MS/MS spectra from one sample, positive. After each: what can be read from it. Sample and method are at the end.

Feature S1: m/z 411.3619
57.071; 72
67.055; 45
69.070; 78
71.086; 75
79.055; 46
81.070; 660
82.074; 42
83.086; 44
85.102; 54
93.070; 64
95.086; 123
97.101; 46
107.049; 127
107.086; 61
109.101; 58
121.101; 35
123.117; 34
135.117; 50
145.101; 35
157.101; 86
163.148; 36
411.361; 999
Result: Ion formula C29H47O+; adduct and structure open. Likely class: Steroids and steroid derivatives. (p = 1.00). Retention time: 700 s.

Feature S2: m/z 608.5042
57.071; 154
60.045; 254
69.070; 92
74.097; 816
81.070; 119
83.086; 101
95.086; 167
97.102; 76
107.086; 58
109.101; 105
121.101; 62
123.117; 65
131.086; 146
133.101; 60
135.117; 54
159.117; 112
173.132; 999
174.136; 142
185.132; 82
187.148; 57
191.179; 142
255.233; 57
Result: Ion formula C40H66NO3+; adduct and structure open. (p = 0.93). Retention time: 700 s.

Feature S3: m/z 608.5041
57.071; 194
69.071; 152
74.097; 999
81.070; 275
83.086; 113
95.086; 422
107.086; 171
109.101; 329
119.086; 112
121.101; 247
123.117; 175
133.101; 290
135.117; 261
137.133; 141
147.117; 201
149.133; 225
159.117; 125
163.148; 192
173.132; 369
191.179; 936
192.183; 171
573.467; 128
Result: Ion formula C40H66NO3+; adduct and structure open. (p = 0.93). Retention time: 709 s.

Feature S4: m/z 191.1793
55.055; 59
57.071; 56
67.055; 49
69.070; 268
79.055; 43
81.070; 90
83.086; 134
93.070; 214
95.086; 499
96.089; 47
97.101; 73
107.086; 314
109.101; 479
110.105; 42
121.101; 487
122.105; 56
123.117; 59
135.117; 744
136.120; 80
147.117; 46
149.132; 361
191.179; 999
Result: Ion formula C14H23+; adduct and structure open. (p = 1.00). Retention time: 710 s.

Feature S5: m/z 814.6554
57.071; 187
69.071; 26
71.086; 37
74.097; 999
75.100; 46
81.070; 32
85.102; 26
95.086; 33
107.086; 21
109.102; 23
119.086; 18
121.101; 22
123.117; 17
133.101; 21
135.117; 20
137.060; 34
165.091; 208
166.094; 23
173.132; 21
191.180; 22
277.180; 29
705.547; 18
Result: Unknown. Retention time: 701 s.

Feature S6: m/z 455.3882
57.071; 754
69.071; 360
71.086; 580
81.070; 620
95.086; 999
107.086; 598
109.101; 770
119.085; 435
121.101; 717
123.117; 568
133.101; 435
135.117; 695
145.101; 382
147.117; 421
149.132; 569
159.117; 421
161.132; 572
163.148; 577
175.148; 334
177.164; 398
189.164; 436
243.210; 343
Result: Ion formula C31H51O2+; adduct and structure open. Likely class: Prenol lipids. (p = 0.96). Retention time: 703 s.

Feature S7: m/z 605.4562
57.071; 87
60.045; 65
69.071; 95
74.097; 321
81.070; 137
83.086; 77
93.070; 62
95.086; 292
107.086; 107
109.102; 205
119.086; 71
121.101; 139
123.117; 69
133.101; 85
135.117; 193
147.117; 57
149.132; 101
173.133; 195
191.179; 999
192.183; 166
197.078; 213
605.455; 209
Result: Ion formula C40H61O4+; adduct and structure open. (p = 0.99). Retention time: 703 s.

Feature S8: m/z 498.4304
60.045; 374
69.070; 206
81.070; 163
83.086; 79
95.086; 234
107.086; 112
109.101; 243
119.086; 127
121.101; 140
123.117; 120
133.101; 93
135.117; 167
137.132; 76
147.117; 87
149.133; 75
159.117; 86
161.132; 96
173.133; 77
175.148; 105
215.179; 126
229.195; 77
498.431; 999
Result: Ion formula C33H56NO2+; adduct and structure open. (p = 0.99). Retention time: 712 s.

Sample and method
Source given for the study: environmental samples
Acquired on: Q Exactive HF
Study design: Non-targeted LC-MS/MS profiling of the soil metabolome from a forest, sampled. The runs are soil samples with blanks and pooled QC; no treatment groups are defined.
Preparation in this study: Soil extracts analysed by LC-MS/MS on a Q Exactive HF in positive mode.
Method: positive mode LC-MS/MS, Q Exactive HF
Setting: forest
Material: forest soil
Dataset: Tuebingen Forest Soil Meta-Metabolome
